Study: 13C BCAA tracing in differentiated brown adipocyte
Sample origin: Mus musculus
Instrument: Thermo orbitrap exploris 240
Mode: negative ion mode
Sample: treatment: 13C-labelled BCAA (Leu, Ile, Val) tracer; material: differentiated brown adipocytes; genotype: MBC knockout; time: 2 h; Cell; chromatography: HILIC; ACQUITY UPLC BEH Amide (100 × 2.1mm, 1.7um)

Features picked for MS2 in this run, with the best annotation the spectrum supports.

{"title": 2318, "z": "1-", "rt_sec": 254, "collision_energy": 77, "parent_mz": 186.1136, "peak_mz": [55.955, 59.014, 61.988, 97.066, 98.919, 125.097, 137.941, 186.114], "intensity": [5.9, 11.2, 27.9, 5.9, 6.1, 85.1, 5.9, 100.0], "label": ["", "C2H3O2-", "", "C6H9O- (loss of C3H7NO2)", "", "C8H13O- (loss of CH3NO2)", "", "C9H16NO3- (precursor)"]}
ID: Ion formula C9H16NO3-; adduct and structure open.

{"title": 2442, "z": "1-", "rt_sec": 267, "collision_energy": 77, "parent_mz": 512.3356, "peak_mz": [56.927, 78.959, 140.012, 451.283, 512.336], "intensity": [2.4, 100.0, 31.4, 4.4, 49.2], "label": ["", "O3P-", "C2H7NO4P-", "C22H44O7P- (loss of C2H7NO)", "C24H51NO8P- (precursor)"]}
ID: Level 4: C24H51NO8P-.

{"title": 2665, "z": "1-", "rt_sec": 290, "collision_energy": 77, "parent_mz": 305.0564, "peak_mz": [61.971, 63.962, 79.981, 113.036, 137.072, 143.046, 149.036, 153.067, 180.078, 224.068], "intensity": [46.1, 32.9, 39.6, 100.0, 25.5, 22.6, 26.3, 32.3, 84.7, 58.3], "label": ["", "", "", "C4H5N2O2-", "C7H9N2O-", "C5H7N2O3-", "C7H5N2O2-", "C7H9N2O2-", "C8H10N3O2-", "C9H10N3O4- (loss of H3NO2S)"]}
ID: Ion formula probably C9H13N4O6S-.

{"title": 2666, "z": "1-", "rt_sec": 290, "collision_energy": 77, "parent_mz": 321.0917, "peak_mz": [59.014, 61.988, 99.045, 113.036, 116.973, 156.070, 157.077, 213.140, 224.068, 257.130], "intensity": [7.2, 100.0, 26.7, 9.9, 12.5, 27.1, 93.3, 21.6, 12.6, 14.1], "label": ["C2H3O2-", "", "C5H7O2-", "C4H5N2O2-", "", "C10H8N2-•", "C10H9N2-", "C14H17N2-", "", "C15H17N2O2- (loss of O2S)"]}
ID: Ion formula probably C15H17N2O4S-.

{"title": 2721, "z": "1-", "rt_sec": 296, "collision_energy": 77, "parent_mz": 261.0552, "peak_mz": [74.025, 87.056, 97.041, 99.057, 112.040, 140.072, 155.083, 165.067, 183.078, 227.067], "intensity": [74.4, 43.5, 35.5, 43.2, 39.6, 58.0, 100.0, 65.0, 77.4, 69.9], "label": ["C2H4NO2-", "C3H7N2O-", "C4H5N2O-", "C4H7N2O-", "C5H6NO2-", "C7H10NO2-", "C7H11N2O2-", "C8H9N2O2- (loss of CH4O3S)", "C8H11N2O3- (loss of CH2O2S)", "C9H11N2O5- (loss of H2S)"]}
ID: C9H13N2O5S-; most likely C9H14N2O5S as [M-H]-. No structure assigned.
Structure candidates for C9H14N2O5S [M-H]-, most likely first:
  O=CCCC(=O)NC(CS)C(=O)NCC(=O)O (in silico): 0.18
  none of these: 0.82

{"title": 2725, "z": "1-", "rt_sec": 296, "collision_energy": 77, "parent_mz": 87.0200, "peak_mz": [40.971, 41.003, 41.015, 41.999, 43.019, 43.030, 87.020], "intensity": [0.8, 3.2, 5.7, 1.8, 1.0, 3.3, 100.0], "label": ["", "", "", "CNO- (loss of CH3NO)", "", "", "C2H3N2O2- (precursor)"]}
ID: Ion formula C2H3N2O2-; adduct and structure open.

{"title": 2809, "z": "1-", "rt_sec": 305, "collision_energy": 77, "parent_mz": 282.0846, "peak_mz": [59.014, 61.988, 65.999, 66.010, 108.021, 133.016, 150.042, 201.026, 282.085], "intensity": [2.3, 39.4, 4.0, 6.4, 2.9, 9.6, 100.0, 2.1, 13.4], "label": ["", "", "C3NO-", "", "", "", "C5H4N5O-", "", "C10H12N5O5- (precursor)"]}
ID: Ion formula C10H12N5O5-; adduct and structure open.

{"title": 2854, "z": "1-", "rt_sec": 310, "collision_energy": 77, "parent_mz": 332.0966, "peak_mz": [61.988, 68.996, 112.986, 158.041, 188.126, 218.104], "intensity": [10.6, 61.1, 100.0, 3.9, 3.6, 3.9], "label": ["", "CF3-", "C2F3O2-", "", "", ""]}
ID: Ion formula C11H17F3NO7-; adduct and structure open. This ion alone may not settle the call.

{"title": 2887, "z": "1-", "rt_sec": 313, "collision_energy": 77, "parent_mz": 428.1773, "peak_mz": [61.988, 71.014, 71.050, 88.040, 146.082, 209.111, 218.104, 255.815, 358.778, 378.425], "intensity": [7.1, 7.7, 4.8, 75.7, 44.3, 3.8, 100.0, 3.9, 4.0, 4.0], "label": ["", "C3H3O2-", "C4H7O-", "C3H6NO2-", "C6H12NO3-", "", "C9H16NO5-", "", "", ""]}
ID: Ion formula probably C16H30NO12-.

{"title": 3065, "z": "1-", "rt_sec": 331, "collision_energy": 77, "parent_mz": 373.0837, "peak_mz": [61.988, 83.025, 137.072, 146.095, 192.959, 229.135, 255.075, 285.104, 316.806, 329.095], "intensity": [16.0, 5.4, 17.2, 5.2, 9.7, 100.0, 6.2, 46.4, 5.0, 28.1], "label": ["", "C3H3N2O-", "C7H9N2O-", "C8H13NNa-", "", "C14H17N2O-", "C12H12N2NaO3-", "C14H18N2NaOS- (loss of C2O4)", "", "C15H18N2NaO3S- (loss of CO2)"]}
ID: Ion formula C16H18N2NaO5S-; adduct and structure open. This ion alone may not settle the call.

{"title": 3151, "z": "1-", "rt_sec": 340, "collision_energy": 77, "parent_mz": 116.0717, "peak_mz": [41.999, 59.014, 72.046, 73.030, 74.025, 98.025, 99.926, 116.072], "intensity": [0.9, 0.6, 0.6, 4.3, 2.5, 1.1, 3.0, 100.0], "label": ["CNO- (loss of C4H10O)", "C2H3O2- (loss of C3H7N)", "C3H6NO- (loss of C2H4O)", "C3H5O2- (loss of C2H5N)", "C2H4NO2- (loss of C3H6)", "", "", "C5H10NO2- (precursor)"]}
ID: C5H10NO2-; most likely C5H11NO2 as [M-H]-. No structure assigned.
Structure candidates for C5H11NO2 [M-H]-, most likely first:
  VALINE, CC(C)C(N)C(=O)O: 0.10
  none of these: 0.90

{"title": 3156, "z": "1-", "rt_sec": 341, "collision_energy": 77, "parent_mz": 151.0612, "peak_mz": [45.052, 59.014, 66.010, 78.959, 79.958, 101.033, 106.981, 110.920, 136.017], "intensity": [6.6, 100.0, 12.4, 22.6, 15.3, 6.3, 9.3, 5.9, 7.4], "label": ["", "C2H3O2- (loss of C3H8O3)", "", "", "", "", "", "", ""]}
ID: Ion formula C5H11O5-; adduct and structure open.
